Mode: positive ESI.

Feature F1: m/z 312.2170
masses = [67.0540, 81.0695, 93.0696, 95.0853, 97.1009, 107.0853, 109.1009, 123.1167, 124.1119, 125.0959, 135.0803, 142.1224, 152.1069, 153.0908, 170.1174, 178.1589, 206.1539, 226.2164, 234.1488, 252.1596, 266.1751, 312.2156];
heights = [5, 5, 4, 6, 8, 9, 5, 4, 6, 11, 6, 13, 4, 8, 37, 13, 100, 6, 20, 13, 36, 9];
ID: Ion formula C17H30NO4+; adduct and structure open. Estimated probability 0.99. RT 7.4 min.
Peak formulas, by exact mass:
- 312.2156: precursor
- 266.1751: C15H24NO3+ (loss of C2H6O)
- 252.1596: C14H22NO3+ (loss of C3H8O)
- 234.1488: C14H20NO2+ (loss of C3H10O2)
- 226.2164: C14H28NO+ (loss of C3H2O3)
- 206.1539: C13H20NO+ (loss of C4H10O3)
- 178.1589: C12H20N+ (loss of C5H10O4)
- 170.1174: C9H16NO2+ (loss of C8H14O2)
- 153.0908: C9H13O2+ (loss of C8H17NO2)
- 142.1224: C8H16NO+ (loss of C9H14O3)
- 135.0803: C9H11O+ (loss of C8H19NO3)
- 125.0959: C8H13O+ (loss of C9H17NO3)
- 124.1119: C8H14N+ (loss of C9H16O4)
- 123.1167: C9H15+ (loss of C8H15NO4)
- 109.1009: C8H13+
- 107.0853: C8H11+
- 97.1009: C7H13+
- 95.0853: C7H11+
- 93.0696: C7H9+
- 81.0695: C6H9+
- 67.0540: C5H7+

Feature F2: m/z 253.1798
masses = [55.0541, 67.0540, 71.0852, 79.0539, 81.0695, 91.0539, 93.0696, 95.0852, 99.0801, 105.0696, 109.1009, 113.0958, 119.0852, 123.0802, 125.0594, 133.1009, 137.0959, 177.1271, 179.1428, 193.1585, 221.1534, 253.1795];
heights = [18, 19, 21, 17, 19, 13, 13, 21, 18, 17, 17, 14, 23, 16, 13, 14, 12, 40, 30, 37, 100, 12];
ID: Ion C15H25O3+, likely [M+H]+ of C15H24O3; structure open. Class: Fatty Acyls. Estimated probability 0.70. RT 7.8 min.
Peak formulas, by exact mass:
- 253.1795: precursor
- 221.1534: C14H21O2+ (loss of CH4O)
- 193.1585: C13H21O+ (loss of C2H4O2)
- 179.1428: C12H19O+ (loss of C3H6O2)
- 177.1271: C12H17O+ (loss of C3H8O2)
- 137.0959: C9H13O+ (loss of C6H12O2)
- 133.1009: C10H13+ (loss of C5H12O3)
- 125.0594: C7H9O2+ (loss of C8H16O)
- 123.0802: C8H11O+ (loss of C7H14O2)
- 119.0852: C9H11+ (loss of C6H14O3)
- 113.0958: C7H13O+ (loss of C8H12O2)
- 109.1009: C8H13+ (loss of C7H12O3)
- 105.0696: C8H9+ (loss of C7H16O3)
- 99.0801: C6H11O+ (loss of C9H14O2)
- 95.0852: C7H11+ (loss of C8H14O3)
- 93.0696: C7H9+ (loss of C8H16O3)
- 91.0539: C7H7+ (loss of C8H18O3)
- 81.0695: C6H9+ (loss of C9H16O3)
- 79.0539: C6H7+ (loss of C9H18O3)
- 71.0852: C5H11+ (loss of C10H14O3)
- 67.0540: C5H7+ (loss of C10H18O3)
- 55.0541: C4H7+ (loss of C11H18O3)

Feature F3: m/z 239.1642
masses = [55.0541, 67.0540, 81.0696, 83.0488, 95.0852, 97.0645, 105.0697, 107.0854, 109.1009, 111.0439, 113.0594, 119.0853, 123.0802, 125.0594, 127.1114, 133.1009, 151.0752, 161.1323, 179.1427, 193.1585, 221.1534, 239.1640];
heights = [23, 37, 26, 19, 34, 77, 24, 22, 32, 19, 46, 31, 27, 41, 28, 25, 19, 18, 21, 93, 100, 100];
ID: Level 3: related to the [M+H-H2O]+ ion of 5-(6-Methyl-6-hydroxyheptyl)furan-2(5H)-one, CC(C)(O)CCCCCC1C=CC(=O)O1, with +C2H4O (+44.0262 Da). Ion formula C14H23O3+. The scaffold is a hypothesis. RT 7.8 min.
Peak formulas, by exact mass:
- 239.1640: precursor
- 221.1534: C14H21O2+ (loss of H2O)
- 193.1585: C13H21O+ (loss of CH2O2)
- 179.1427: C12H19O+ (loss of C2H4O2)
- 151.0752: C9H11O2+ (loss of C5H12O)
- 133.1009: C10H13+ (loss of C4H10O3)
- 127.1114: C8H15O+ (loss of C6H8O2)
- 125.0594: C7H9O2+ (loss of C7H14O)
- 123.0802: C8H11O+ (loss of C6H12O2)
- 119.0853: C9H11+ (loss of C5H12O3)
- 113.0594: C6H9O2+ (loss of C8H14O)
- 111.0439: C6H7O2+ (loss of C8H16O)
- 109.1009: C8H13+ (loss of C6H10O3)
- 107.0854: C8H11+ (loss of C6H12O3)
- 105.0697: C8H9+ (loss of C6H14O3)
- 97.0645: C6H9O+ (loss of C8H14O2)
- 95.0852: C7H11+ (loss of C7H12O3)
- 83.0488: C5H7O+ (loss of C9H16O2)
- 81.0696: C6H9+ (loss of C8H14O3)
- 67.0540: C5H7+ (loss of C9H16O3)
- 55.0541: C4H7+ (loss of C10H16O3)

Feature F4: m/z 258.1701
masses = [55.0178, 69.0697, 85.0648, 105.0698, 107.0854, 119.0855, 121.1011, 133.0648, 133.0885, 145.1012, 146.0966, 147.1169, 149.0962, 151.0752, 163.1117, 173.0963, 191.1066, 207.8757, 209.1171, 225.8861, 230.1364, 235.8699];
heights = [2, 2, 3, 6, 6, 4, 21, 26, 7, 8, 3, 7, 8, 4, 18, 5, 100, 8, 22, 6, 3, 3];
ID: Ion C13H24NO4+, likely [M+NH4]+ of C13H20O4; structure open. Estimated probability 0.96. RT 7.5 min.
Peak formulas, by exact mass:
- 209.1171: C12H17O3+ (loss of CH7NO)
- 191.1066: C12H15O2+ (loss of CH9NO2)
- 173.0963: C12H13O+ (loss of CH11NO3)
- 163.1117: C11H15O+ (loss of C2H9NO3)
- 149.0962: C10H13O+ (loss of C3H11NO3)
- 147.1169: C11H15+ (loss of C2H9NO4)
- 145.1012: C11H13+ (loss of C2H11NO4)
- 133.0648: C9H9O+ (loss of C4H15NO3)
- 121.1011: C9H13+ (loss of C4H11NO4)
- 119.0855: C9H11+ (loss of C4H13NO4)
- 107.0854: C8H11+ (loss of C5H13NO4)
- 105.0698: C8H9+ (loss of C5H15NO4)

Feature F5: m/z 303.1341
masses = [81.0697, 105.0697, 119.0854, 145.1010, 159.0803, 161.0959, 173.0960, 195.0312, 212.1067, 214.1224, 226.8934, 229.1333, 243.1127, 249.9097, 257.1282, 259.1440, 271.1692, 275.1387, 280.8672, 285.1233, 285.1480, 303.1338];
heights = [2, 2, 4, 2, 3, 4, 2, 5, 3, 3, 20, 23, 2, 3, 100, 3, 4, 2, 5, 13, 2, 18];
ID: Ion C16H19N2O4+, likely [M+H]+ of C16H18N2O4; structure open. Estimated probability 0.88. RT 7.5 min.
Chance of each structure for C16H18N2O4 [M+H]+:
- C=CC1=C(C)C(=CC2=C(C)C(CCC(=O)O)C(=O)N2)NC1=O (0.10)
- CCC1=C(C)C(=O)NC1=CC1=NC(=O)C(CCC(=O)O)=C1C (in silico) (0.07)
- other (0.83)
Peak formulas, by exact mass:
- 303.1338: precursor
- 285.1233: C16H17N2O3+ (loss of H2O)
- 257.1282: C15H17N2O2+ (loss of CH2O2)
- 229.1333: C14H17N2O+ (loss of C2H2O3)

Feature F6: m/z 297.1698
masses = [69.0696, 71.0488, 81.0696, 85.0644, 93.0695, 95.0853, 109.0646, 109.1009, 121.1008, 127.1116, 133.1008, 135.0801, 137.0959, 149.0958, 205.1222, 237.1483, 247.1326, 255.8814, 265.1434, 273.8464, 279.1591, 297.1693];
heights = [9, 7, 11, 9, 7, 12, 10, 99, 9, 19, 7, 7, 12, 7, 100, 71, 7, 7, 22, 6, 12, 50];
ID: Ion formula C16H25O5+; adduct and structure open. Estimated probability 0.99. RT 7.5 min.
Peak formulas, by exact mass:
- 297.1693: precursor
- 279.1591: C16H23O4+ (loss of H2O)
- 265.1434: C15H21O4+ (loss of CH4O)
- 247.1326: C15H19O3+ (loss of CH6O2)
- 237.1483: C14H21O3+ (loss of C2H4O2)
- 205.1222: C13H17O2+ (loss of C3H8O3)
- 149.0958: C10H13O+ (loss of C6H12O4)
- 137.0959: C9H13O+ (loss of C7H12O4)
- 135.0801: C9H11O+ (loss of C7H14O4)
- 133.1008: C10H13+ (loss of C6H12O5)
- 127.1116: C8H15O+ (loss of C8H10O4)
- 121.1008: C9H13+ (loss of C7H12O5)
- 109.1009: C8H13+ (loss of C8H12O5)
- 109.0646: C7H9O+ (loss of C9H16O4)
- 95.0853: C7H11+
- 93.0695: C7H9+
- 85.0644: C5H9O+
- 81.0696: C6H9+
- 71.0488: C4H7O+
- 69.0696: C5H9+

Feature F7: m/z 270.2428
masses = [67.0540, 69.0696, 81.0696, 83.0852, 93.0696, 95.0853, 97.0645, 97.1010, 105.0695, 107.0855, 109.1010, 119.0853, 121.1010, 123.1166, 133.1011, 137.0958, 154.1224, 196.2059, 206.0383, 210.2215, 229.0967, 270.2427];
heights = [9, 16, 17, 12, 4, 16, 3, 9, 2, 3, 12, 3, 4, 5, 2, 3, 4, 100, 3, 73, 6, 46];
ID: Ion C16H32NO2+, likely [M+H]+ of C16H31NO2; structure open. Estimated probability 0.93. RT 7.8 min.
Peak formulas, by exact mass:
- 270.2427: precursor
- 210.2215: C14H28N+ (loss of C2H4O2)
- 196.2059: C13H26N+ (loss of C3H6O2)
- 154.1224: C9H16NO+ (loss of C7H16O)
- 123.1166: C9H15+ (loss of C7H17NO2)
- 121.1010: C9H13+ (loss of C7H19NO2)
- 109.1010: C8H13+ (loss of C8H19NO2)
- 97.1010: C7H13+ (loss of C9H19NO2)
- 95.0853: C7H11+ (loss of C9H21NO2)
- 83.0852: C6H11+ (loss of C10H21NO2)
- 81.0696: C6H9+ (loss of C10H23NO2)
- 69.0696: C5H9+
- 67.0540: C5H7+

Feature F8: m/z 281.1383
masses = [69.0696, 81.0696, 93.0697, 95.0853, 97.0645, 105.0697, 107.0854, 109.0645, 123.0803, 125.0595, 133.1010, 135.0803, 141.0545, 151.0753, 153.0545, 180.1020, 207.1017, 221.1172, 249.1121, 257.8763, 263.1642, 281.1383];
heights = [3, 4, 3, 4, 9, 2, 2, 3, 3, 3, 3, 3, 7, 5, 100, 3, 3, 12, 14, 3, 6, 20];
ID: Ion C15H21O5+, likely [M+H]+ of C15H20O5; structure open. Estimated probability 0.85. RT 7.6 min.
Peak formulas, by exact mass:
- 281.1383: precursor
- 249.1121: C14H17O4+ (loss of CH4O)
- 221.1172: C13H17O3+ (loss of C2H4O2)
- 153.0545: C8H9O3+ (loss of C7H12O2)
- 151.0753: C9H11O2+ (loss of C6H10O3)
- 141.0545: C7H9O3+ (loss of C8H12O2)
- 97.0645: C6H9O+ (loss of C9H12O4)
- 95.0853: C7H11+ (loss of C8H10O5)
- 81.0696: C6H9+

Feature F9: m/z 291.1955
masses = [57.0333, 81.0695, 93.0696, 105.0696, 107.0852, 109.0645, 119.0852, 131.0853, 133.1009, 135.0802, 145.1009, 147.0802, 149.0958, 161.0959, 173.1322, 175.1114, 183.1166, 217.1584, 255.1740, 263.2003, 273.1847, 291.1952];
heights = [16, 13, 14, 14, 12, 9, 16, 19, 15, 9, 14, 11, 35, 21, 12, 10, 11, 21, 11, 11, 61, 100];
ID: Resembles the [M+H-2H2O]+ spectrum of FA 18:2;O3 (m/z 293.2111); the precursor differs by -H2. Ion formula C18H27O3+. The formula is firmer than the structure. RT 7.7 min.
Peak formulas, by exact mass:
- 291.1952: precursor
- 273.1847: C18H25O2+ (loss of H2O)
- 255.1740: C18H23O+ (loss of 2 H2O)
- 173.1322: C13H17+ (loss of C5H10O3)
- 161.0959: C11H13O+ (loss of C7H14O2)
- 149.0958: C10H13O+ (loss of C8H14O2)
- 147.0802: C10H11O+ (loss of C8H16O2)
- 145.1009: C11H13+ (loss of C7H14O3)
- 135.0802: C9H11O+ (loss of C9H16O2)
- 133.1009: C10H13+ (loss of C8H14O3)
- 131.0853: C10H11+ (loss of C8H16O3)
- 119.0852: C9H11+ (loss of C9H16O3)
- 109.0645: C7H9O+ (loss of C11H18O2)
- 107.0852: C8H11+ (loss of C10H16O3)
- 105.0696: C8H9+ (loss of C10H18O3)
- 93.0696: C7H9+ (loss of C11H18O3)
- 81.0695: C6H9+

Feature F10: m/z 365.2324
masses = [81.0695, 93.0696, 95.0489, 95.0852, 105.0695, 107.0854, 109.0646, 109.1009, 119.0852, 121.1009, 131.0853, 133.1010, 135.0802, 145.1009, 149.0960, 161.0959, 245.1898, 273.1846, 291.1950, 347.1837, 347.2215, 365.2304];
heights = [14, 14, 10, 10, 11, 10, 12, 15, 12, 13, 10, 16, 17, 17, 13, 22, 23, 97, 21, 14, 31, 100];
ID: Ion formula C21H33O5+; adduct and structure open. Estimated probability 1.00. RT 7.7 min.
Peak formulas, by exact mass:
- 365.2304: precursor
- 347.2215: C21H31O4+ (loss of H2O)
- 291.1950: C18H27O3+ (loss of C3H6O2)
- 273.1846: C18H25O2+ (loss of C3H8O3)
- 245.1898: C17H25O+ (loss of C4H8O4)
- 161.0959: C11H13O+
- 149.0960: C10H13O+
- 145.1009: C11H13+
- 135.0802: C9H11O+
- 133.1010: C10H13+
- 131.0853: C10H11+
- 121.1009: C9H13+
- 119.0852: C9H11+
- 109.1009: C8H13+
- 109.0646: C7H9O+
- 107.0854: C8H11+
- 105.0695: C8H9+
- 95.0852: C7H11+
- 95.0489: C6H7O+
- 93.0696: C7H9+
- 81.0695: C6H9+

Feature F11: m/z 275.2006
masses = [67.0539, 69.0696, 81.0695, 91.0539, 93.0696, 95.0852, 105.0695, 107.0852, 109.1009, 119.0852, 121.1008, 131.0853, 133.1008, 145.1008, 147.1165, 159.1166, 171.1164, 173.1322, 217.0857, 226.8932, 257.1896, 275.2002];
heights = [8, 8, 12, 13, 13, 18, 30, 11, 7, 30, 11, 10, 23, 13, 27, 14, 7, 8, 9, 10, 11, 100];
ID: Ion formula C18H27O2+; adduct and structure open. Class: Fatty Acyls. Estimated probability 1.00. RT 7.7 min.
Peak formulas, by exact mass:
- 275.2002: precursor
- 257.1896: C18H25O+ (loss of H2O)
- 173.1322: C13H17+ (loss of C5H10O2)
- 171.1164: C13H15+ (loss of C5H12O2)
- 159.1166: C12H15+ (loss of C6H12O2)
- 147.1165: C11H15+ (loss of C7H12O2)
- 145.1008: C11H13+ (loss of C7H14O2)
- 133.1008: C10H13+ (loss of C8H14O2)
- 131.0853: C10H11+ (loss of C8H16O2)
- 121.1008: C9H13+ (loss of C9H14O2)
- 119.0852: C9H11+ (loss of C9H16O2)
- 109.1009: C8H13+ (loss of C10H14O2)
- 107.0852: C8H11+ (loss of C10H16O2)
- 105.0695: C8H9+ (loss of C10H18O2)
- 95.0852: C7H11+ (loss of C11H16O2)
- 93.0696: C7H9+ (loss of C11H18O2)
- 91.0539: C7H7+ (loss of C11H20O2)
- 81.0695: C6H9+ (loss of C12H18O2)
- 69.0696: C5H9+
- 67.0539: C5H7+

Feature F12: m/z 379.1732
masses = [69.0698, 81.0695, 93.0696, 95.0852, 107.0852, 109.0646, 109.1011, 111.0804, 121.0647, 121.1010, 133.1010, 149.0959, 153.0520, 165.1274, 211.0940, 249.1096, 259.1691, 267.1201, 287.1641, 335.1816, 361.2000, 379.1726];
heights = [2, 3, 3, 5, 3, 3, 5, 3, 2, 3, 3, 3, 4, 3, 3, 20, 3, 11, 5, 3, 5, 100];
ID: Ion C18H28NaO7+, likely [M+Na]+ of C18H28O7; structure open. Estimated probability 0.97. RT 7.7 min.
Peak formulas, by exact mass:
- 379.1726: precursor
- 335.1816: C17H28NaO5+ (loss of CO2)
- 287.1641: C18H23O3+ (loss of H5NaO4)
- 267.1201: C12H20NaO5+ (loss of C6H8O2)
- 259.1691: C17H23O2+ (loss of CH5NaO5)
- 249.1096: C12H18NaO4+ (loss of C6H10O3)
- 211.0940: C9H16NaO4+ (loss of C9H12O3)
- 165.1274: C11H17O+
- 153.0520: C6H10NaO3+
- 149.0959: C10H13O+
- 133.1010: C10H13+
- 121.1010: C9H13+
- 121.0647: C8H9O+
- 111.0804: C7H11O+
- 109.1011: C8H13+
- 109.0646: C7H9O+
- 107.0852: C8H11+
- 95.0852: C7H11+
- 93.0696: C7H9+
- 81.0695: C6H9+
- 69.0698: C5H9+

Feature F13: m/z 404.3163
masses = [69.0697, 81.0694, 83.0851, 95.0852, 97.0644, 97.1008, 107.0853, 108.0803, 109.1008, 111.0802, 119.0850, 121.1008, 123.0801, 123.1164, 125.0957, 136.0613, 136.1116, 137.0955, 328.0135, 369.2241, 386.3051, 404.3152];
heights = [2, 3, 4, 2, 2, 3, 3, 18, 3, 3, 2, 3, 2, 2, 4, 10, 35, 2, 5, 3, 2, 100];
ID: Ion C25H42NO3+, likely [M+H]+ of C25H41NO3; structure open. Estimated probability 0.73. RT 7.7 min.
Peak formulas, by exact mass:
- 404.3152: precursor
- 386.3051: C25H40NO2+ (loss of H2O)
- 137.0955: C9H13O+
- 136.1116: C9H14N+
- 125.0957: C8H13O+
- 123.1164: C9H15+
- 123.0801: C8H11O+
- 121.1008: C9H13+
- 119.0850: C9H11+
- 111.0802: C7H11O+
- 109.1008: C8H13+
- 108.0803: C7H10N+
- 107.0853: C8H11+
- 97.1008: C7H13+
- 97.0644: C6H9O+
- 95.0852: C7H11+
- 83.0851: C6H11+
- 81.0694: C6H9+
- 69.0697: C5H9+

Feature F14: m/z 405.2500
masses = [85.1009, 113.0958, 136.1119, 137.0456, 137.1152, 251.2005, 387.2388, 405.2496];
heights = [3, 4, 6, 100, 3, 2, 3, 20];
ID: Ion C21H33N4O4+, likely [M+H]+ of C21H32N4O4; structure open. Estimated probability 0.79. RT 7.5 min.
Chance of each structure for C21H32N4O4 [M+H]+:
- O=C(O)CCCCCCCCCCCCCCC(=O)n1cnc2c(=O)[nH]cnc21 (in silico) (0.07)
- CCCCCCC(C(=O)CCCCCCCC(=O)O)n1cnc2c(=O)[nH]cnc21 (in silico) (0.03)
- other (0.90)
Peak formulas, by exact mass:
- 405.2496: precursor
- 137.0456: C5H5N4O+
- 136.1119: C9H14N+
- 113.0958: C7H13O+

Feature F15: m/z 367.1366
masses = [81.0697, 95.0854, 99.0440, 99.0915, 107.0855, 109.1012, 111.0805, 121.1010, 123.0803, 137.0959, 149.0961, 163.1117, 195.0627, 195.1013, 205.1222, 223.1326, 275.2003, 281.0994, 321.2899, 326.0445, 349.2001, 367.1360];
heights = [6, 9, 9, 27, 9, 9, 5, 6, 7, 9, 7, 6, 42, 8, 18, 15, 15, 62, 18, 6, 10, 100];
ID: Ion formula C16H24NaO8+; adduct and structure open. Estimated probability 0.97. RT 7.8 min.
Peak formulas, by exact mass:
- 367.1360: precursor
- 281.0994: C12H18NaO6+ (loss of C4H6O2)
- 223.1326: C13H19O3+ (loss of C3H5NaO5)
- 205.1222: C13H17O2+ (loss of C3H7NaO6)
- 195.1013: C11H15O3+ (loss of C5H9NaO5)
- 195.0627: C8H12NaO4+ (loss of C8H12O4)
- 163.1117: C11H15O+
- 149.0961: C10H13O+
- 137.0959: C9H13O+
- 123.0803: C8H11O+
- 121.1010: C9H13+
- 111.0805: C7H11O+
- 109.1012: C8H13+
- 107.0855: C8H11+
- 99.0440: C5H7O2+
- 95.0854: C7H11+
- 81.0697: C6H9+

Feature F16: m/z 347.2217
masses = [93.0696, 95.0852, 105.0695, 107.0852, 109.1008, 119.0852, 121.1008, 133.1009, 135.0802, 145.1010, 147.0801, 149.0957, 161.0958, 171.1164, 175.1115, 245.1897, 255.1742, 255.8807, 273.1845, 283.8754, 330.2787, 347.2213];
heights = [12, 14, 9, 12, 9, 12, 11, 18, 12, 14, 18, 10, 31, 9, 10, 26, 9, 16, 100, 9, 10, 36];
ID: Ion formula C21H31O4+; adduct and structure open. Estimated probability 1.00. RT 7.7 min.
Peak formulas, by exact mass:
- 347.2213: precursor
- 273.1845: C18H25O2+ (loss of C3H6O2)
- 255.1742: C18H23O+ (loss of C3H8O3)
- 245.1897: C17H25O+ (loss of C4H6O3)
- 175.1115: C12H15O+ (loss of C9H16O3)
- 171.1164: C13H15+ (loss of C8H16O4)
- 161.0958: C11H13O+ (loss of C10H18O3)
- 149.0957: C10H13O+ (loss of C11H18O3)
- 147.0801: C10H11O+
- 145.1010: C11H13+
- 135.0802: C9H11O+
- 133.1009: C10H13+
- 121.1008: C9H13+
- 119.0852: C9H11+
- 109.1008: C8H13+
- 107.0852: C8H11+
- 105.0695: C8H9+
- 95.0852: C7H11+
- 93.0696: C7H9+

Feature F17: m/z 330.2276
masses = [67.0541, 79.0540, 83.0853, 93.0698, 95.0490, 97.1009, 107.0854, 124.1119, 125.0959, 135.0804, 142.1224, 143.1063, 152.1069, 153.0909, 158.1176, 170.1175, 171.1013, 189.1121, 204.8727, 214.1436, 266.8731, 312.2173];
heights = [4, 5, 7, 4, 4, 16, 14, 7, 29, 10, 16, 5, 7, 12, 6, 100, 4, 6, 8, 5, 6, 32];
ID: Ion formula C17H32NO5+; adduct and structure open. Estimated probability 1.00. RT 7.4 min.
Peak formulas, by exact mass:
- 214.1436: C11H20NO3+ (loss of C6H12O2)
- 189.1121: C9H17O4+ (loss of C8H15NO)
- 171.1013: C9H15O3+ (loss of C8H17NO2)
- 170.1175: C9H16NO2+ (loss of C8H16O3)
- 158.1176: C8H16NO2+ (loss of C9H16O3)
- 153.0909: C9H13O2+ (loss of C8H19NO3)
- 152.1069: C9H14NO+ (loss of C8H18O4)
- 143.1063: C8H15O2+ (loss of C9H17NO3)
- 142.1224: C8H16NO+ (loss of C9H16O4)
- 135.0804: C9H11O+ (loss of C8H21NO4)
- 125.0959: C8H13O+
- 124.1119: C8H14N+
- 107.0854: C8H11+
- 97.1009: C7H13+
- 95.0490: C6H7O+
- 93.0698: C7H9+
- 83.0853: C6H11+
- 79.0540: C6H7+
- 67.0541: C5H7+

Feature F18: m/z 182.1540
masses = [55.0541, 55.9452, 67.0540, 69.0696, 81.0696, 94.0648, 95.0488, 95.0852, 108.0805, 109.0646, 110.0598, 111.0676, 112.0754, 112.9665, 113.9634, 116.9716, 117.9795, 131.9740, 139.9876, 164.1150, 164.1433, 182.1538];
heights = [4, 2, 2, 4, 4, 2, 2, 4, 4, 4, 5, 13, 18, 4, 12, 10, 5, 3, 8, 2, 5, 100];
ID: Ion C11H20NO+, likely [M+H]+ of C11H19NO; structure open. Estimated probability 0.93. RT 7.8 min.
Peak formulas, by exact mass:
- 182.1538: precursor
- 164.1433: C11H18N+ (loss of H2O)
- 112.0754: C6H10NO+ (loss of C5H10)
- 110.0598: C6H8NO+ (loss of C5H12)
- 109.0646: C7H9O+ (loss of C4H11N)
- 108.0805: C7H10N+ (loss of C4H10O)
- 95.0852: C7H11+ (loss of C4H9NO)
- 95.0488: C6H7O+ (loss of C5H13N)
- 94.0648: C6H8N+ (loss of C5H12O)
- 81.0696: C6H9+ (loss of C5H11NO)
- 69.0696: C5H9+ (loss of C6H11NO)
- 67.0540: C5H7+ (loss of C6H13NO)
- 55.0541: C4H7+ (loss of C7H13NO)

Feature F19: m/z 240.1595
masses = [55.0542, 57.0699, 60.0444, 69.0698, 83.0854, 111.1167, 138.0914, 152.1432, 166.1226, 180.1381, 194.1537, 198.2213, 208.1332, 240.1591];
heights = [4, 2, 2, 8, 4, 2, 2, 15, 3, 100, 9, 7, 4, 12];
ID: Ion formula C13H22NO3+; adduct and structure open. Estimated probability 1.00. RT 7.6 min.
Peak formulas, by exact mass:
- 240.1591: precursor
- 194.1537: C12H20NO+ (loss of CH2O2)
- 180.1381: C11H18NO+ (loss of C2H4O2)
- 152.1432: C10H18N+ (loss of C3H4O3)
- 69.0698: C5H9+ (loss of C8H13NO3)

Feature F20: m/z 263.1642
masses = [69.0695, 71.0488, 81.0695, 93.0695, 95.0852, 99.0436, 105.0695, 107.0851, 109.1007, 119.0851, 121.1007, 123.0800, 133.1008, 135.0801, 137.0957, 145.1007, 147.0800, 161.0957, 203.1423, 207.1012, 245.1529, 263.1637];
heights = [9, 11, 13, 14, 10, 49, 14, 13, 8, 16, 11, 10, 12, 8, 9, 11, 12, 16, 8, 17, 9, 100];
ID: Ion formula C16H23O3+; adduct and structure open. Estimated probability 1.00. RT 7.8 min.
Peak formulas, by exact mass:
- 263.1637: precursor
- 245.1529: C16H21O2+ (loss of H2O)
- 207.1012: C12H15O3+ (loss of C4H8)
- 203.1423: C14H19O+ (loss of C2H4O2)
- 161.0957: C11H13O+ (loss of C5H10O2)
- 147.0800: C10H11O+ (loss of C6H12O2)
- 145.1007: C11H13+ (loss of C5H10O3)
- 137.0957: C9H13O+ (loss of C7H10O2)
- 135.0801: C9H11O+ (loss of C7H12O2)
- 133.1008: C10H13+ (loss of C6H10O3)
- 123.0800: C8H11O+ (loss of C8H12O2)
- 121.1007: C9H13+ (loss of C7H10O3)
- 119.0851: C9H11+ (loss of C7H12O3)
- 109.1007: C8H13+ (loss of C8H10O3)
- 107.0851: C8H11+ (loss of C8H12O3)
- 105.0695: C8H9+ (loss of C8H14O3)
- 99.0436: C5H7O2+ (loss of C11H16O)
- 95.0852: C7H11+ (loss of C9H12O3)
- 93.0695: C7H9+ (loss of C9H14O3)
- 81.0695: C6H9+ (loss of C10H14O3)
- 71.0488: C4H7O+ (loss of C12H16O2)
- 69.0695: C5H9+ (loss of C11H14O3)

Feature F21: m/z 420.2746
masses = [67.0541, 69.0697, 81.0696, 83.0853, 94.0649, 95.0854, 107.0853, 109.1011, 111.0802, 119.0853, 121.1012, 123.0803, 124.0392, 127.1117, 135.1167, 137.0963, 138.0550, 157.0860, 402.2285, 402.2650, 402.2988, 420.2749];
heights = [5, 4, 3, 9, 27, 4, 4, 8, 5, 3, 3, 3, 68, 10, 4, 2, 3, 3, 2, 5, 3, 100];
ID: Ion formula C24H38NO5+; adduct and structure open. Estimated probability 0.98. RT 7.4 min.
Peak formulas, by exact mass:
- 420.2749: precursor
- 157.0860: C8H13O3+
- 138.0550: C7H8NO2+
- 135.1167: C10H15+
- 127.1117: C8H15O+
- 124.0392: C6H6NO2+
- 121.1012: C9H13+
- 119.0853: C9H11+
- 111.0802: C7H11O+
- 109.1011: C8H13+
- 107.0853: C8H11+
- 95.0854: C7H11+
- 94.0649: C6H8N+
- 83.0853: C6H11+
- 69.0697: C5H9+
- 67.0541: C5H7+

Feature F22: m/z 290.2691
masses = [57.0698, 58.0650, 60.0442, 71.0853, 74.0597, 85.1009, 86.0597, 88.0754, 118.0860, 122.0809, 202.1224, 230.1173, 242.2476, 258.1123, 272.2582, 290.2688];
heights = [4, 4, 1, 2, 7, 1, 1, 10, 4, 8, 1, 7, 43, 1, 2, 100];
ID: Ion formula C16H36NO3+; adduct and structure open. Class: Organonitrogen compounds. Estimated probability 0.99. RT 7.5 min.
Peak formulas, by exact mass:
- 290.2688: precursor
- 272.2582: C16H34NO2+ (loss of H2O)
- 242.2476: C15H32NO+ (loss of CH4O2)
- 122.0809: C4H12NO3+ (loss of C12H24)
- 118.0860: C5H12NO2+ (loss of C11H24O)
- 88.0754: C4H10NO+
- 74.0597: C3H8NO+
- 71.0853: C5H11+
- 58.0650: C3H8N+
- 57.0698: C4H9+

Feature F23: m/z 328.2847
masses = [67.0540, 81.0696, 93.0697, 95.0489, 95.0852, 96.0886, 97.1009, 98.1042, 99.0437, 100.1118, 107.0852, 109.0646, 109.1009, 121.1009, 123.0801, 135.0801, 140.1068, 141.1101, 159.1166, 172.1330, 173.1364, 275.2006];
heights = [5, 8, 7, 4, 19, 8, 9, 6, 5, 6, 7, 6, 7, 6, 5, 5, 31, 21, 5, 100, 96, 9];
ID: Ion formula C19H38NO3+; adduct and structure open. Estimated probability 0.98. RT 7.7 min.
Peak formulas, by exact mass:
- 172.1330: C9H18NO2+ (loss of C10H20O)
- 159.1166: C12H15+ (loss of C7H23NO3)
- 135.0801: C9H11O+ (loss of C10H27NO2)
- 123.0801: C8H11O+
- 121.1009: C9H13+
- 109.1009: C8H13+
- 109.0646: C7H9O+
- 107.0852: C8H11+
- 99.0437: C5H7O2+
- 97.1009: C7H13+
- 95.0852: C7H11+
- 95.0489: C6H7O+
- 93.0697: C7H9+
- 81.0696: C6H9+
- 67.0540: C5H7+

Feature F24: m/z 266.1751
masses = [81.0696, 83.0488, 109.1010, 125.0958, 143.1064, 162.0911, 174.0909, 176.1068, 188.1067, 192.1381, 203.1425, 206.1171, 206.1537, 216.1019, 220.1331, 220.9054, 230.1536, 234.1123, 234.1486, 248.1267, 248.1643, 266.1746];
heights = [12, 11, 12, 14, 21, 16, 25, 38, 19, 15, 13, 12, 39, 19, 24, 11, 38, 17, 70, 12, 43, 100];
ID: Ion formula C15H24NO3+; adduct and structure open. Estimated probability 1.00. RT 7.4 min.
Peak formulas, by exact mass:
- 266.1746: precursor
- 248.1643: C15H22NO2+ (loss of H2O)
- 234.1486: C14H20NO2+ (loss of CH4O)
- 230.1536: C15H20NO+ (loss of 2 H2O)
- 220.1331: C13H18NO2+ (loss of C2H6O)
- 206.1537: C13H20NO+ (loss of C2H4O2)
- 206.1171: C12H16NO2+ (loss of C3H8O)
- 203.1425: C14H19O+ (loss of CH5NO2)
- 192.1381: C12H18NO+ (loss of C3H6O2)
- 188.1067: C12H14NO+ (loss of C3H10O2)
- 176.1068: C11H14NO+ (loss of C4H10O2)
- 162.0911: C10H12NO+ (loss of C5H12O2)
- 143.1064: C8H15O2+ (loss of C7H9NO)
- 125.0958: C8H13O+ (loss of C7H11NO2)
- 109.1010: C8H13+ (loss of C7H11NO3)
- 83.0488: C5H7O+ (loss of C10H17NO2)
- 81.0696: C6H9+ (loss of C9H15NO3)

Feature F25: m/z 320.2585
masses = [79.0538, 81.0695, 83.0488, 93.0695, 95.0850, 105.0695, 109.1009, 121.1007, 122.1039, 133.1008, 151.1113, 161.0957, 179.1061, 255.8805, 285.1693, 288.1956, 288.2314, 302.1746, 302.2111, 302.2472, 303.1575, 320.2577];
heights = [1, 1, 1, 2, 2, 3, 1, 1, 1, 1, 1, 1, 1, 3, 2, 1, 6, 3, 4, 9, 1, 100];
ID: Ion formula C20H34NO2+; adduct and structure open. Estimated probability 0.99. RT 7.4 min.
Peak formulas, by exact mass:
- 320.2577: precursor
- 302.2472: C20H32NO+ (loss of H2O)
- 288.2314: C19H30NO+ (loss of CH4O)
- 179.1061: C11H15O2+ (loss of C9H19N)
- 161.0957: C11H13O+ (loss of C9H21NO)
- 151.1113: C10H15O+ (loss of C10H19NO)
- 133.1008: C10H13+ (loss of C10H21NO2)
- 121.1007: C9H13+ (loss of C11H21NO2)
- 109.1009: C8H13+
- 105.0695: C8H9+
- 95.0850: C7H11+
- 93.0695: C7H9+
- 83.0488: C5H7O+
- 81.0695: C6H9+
- 79.0538: C6H7+

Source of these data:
Acquired on: Orbitrap Fusion Lumos
Preparation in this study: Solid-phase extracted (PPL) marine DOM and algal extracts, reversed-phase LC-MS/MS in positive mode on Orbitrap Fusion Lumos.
Sample metadata: material: algal extract; method: positive mode, MS2, Orbitrap Fusion Lumos
Dataset: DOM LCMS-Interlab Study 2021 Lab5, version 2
